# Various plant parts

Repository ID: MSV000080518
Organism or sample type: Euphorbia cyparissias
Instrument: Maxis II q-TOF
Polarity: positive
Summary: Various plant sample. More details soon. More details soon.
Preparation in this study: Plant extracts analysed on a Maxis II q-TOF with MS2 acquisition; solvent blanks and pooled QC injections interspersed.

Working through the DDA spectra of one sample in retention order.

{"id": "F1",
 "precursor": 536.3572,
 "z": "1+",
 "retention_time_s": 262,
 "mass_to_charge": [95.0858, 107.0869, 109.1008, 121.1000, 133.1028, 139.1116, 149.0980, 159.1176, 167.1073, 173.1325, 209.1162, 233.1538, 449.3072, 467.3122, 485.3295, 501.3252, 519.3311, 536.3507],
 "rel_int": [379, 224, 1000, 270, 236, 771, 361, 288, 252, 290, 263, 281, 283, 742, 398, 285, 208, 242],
 "assignment": ["C7H11+", "C8H11+", "C8H13+", "", "", "C9H15O+", "", "C12H15+", "C10H15O2+", "C13H17+", "C12H17O3+", "C15H21O2+", "", "", "", "C30H45O6+ loss of H2O + NH3", "C30H47O7+ loss of NH3", "C30H50NO7+ (precursor)"]}
Likely formula C30H46O7 ([M+NH4]+, ion C30H50NO7+).

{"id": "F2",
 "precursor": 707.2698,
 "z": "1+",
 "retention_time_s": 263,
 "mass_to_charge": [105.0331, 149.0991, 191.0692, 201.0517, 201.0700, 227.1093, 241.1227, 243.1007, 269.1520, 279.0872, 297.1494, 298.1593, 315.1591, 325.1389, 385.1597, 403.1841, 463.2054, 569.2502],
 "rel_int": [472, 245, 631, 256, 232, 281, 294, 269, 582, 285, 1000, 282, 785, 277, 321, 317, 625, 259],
 "assignment": ["C7H5O+", "", "C11H11O3+", "", "C16H9+", "", "C16H17O2+", "C15H15O3+", "C18H21O2+", "C14H15O6+", "C19H21O3+", "", "C19H23O4+", "C20H21O4+", "", "C15H31O12+", "", "C35H37O7+"]}
Ion formula C38H43O13+; adduct and structure open. Another ion of the same compound would help confirm this.

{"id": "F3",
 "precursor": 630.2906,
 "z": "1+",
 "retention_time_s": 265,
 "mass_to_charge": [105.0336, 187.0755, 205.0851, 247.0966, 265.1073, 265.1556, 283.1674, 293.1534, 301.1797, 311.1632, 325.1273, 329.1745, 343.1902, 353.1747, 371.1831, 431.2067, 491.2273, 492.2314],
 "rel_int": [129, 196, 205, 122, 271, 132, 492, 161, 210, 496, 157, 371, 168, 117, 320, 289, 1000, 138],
 "assignment": ["C7H5O+", "C12H11O2+", "C12H13O3+", "C14H15O4+", "C14H17O5+", "C19H21O+", "C19H23O2+", "C20H21O2+", "C19H25O3+", "C20H23O3+", "C16H21O7+", "C20H25O4+", "C21H27O4+", "C22H25O4+", "C22H27O5+", "C24H31O7+", "C26H35O9+", ""]}
Likely formula C33H40O11 ([M+NH4]+, ion C33H44NO11+). Class: Prenol lipids.

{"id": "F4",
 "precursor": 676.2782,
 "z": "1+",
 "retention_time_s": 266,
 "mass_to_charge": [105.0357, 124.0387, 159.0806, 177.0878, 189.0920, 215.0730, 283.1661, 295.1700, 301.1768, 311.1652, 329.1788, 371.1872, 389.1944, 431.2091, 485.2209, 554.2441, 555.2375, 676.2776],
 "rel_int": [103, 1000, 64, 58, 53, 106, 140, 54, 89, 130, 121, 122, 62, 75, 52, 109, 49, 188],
 "assignment": ["", "C6H6NO2+", "C11H11O+", "", "C12H13O2+", "", "C19H23O2+", "C20H23O2+", "C19H25O3+", "C20H23O3+", "C13H29O9+", "", "C22H29O6+", "", "C27H33O8+", "", "C34H35O7+", "C37H42NO11+ (precursor)"]}
Likely formula C37H41NO11 ([M+H]+, ion C37H42NO11+). Class: Prenol lipids.

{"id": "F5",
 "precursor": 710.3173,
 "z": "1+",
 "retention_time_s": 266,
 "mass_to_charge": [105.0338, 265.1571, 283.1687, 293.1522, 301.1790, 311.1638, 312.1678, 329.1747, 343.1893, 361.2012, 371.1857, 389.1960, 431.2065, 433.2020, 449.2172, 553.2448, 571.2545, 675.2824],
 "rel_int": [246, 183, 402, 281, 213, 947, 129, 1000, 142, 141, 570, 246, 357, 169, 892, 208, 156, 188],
 "assignment": ["C7H5O+", "C19H21O+", "C19H23O2+", "C20H21O2+", "C19H25O3+", "C20H23O3+", "", "C20H25O4+", "C21H27O4+", "C21H29O5+", "C22H27O5+", "C22H29O6+", "", "", "C24H33O8+", "C31H37O9+", "C31H39O10+", "C38H43O11+ loss of H2O + NH3"]}
Likely formula C38H44O12 ([M+NH4]+, ion C38H48NO12+).
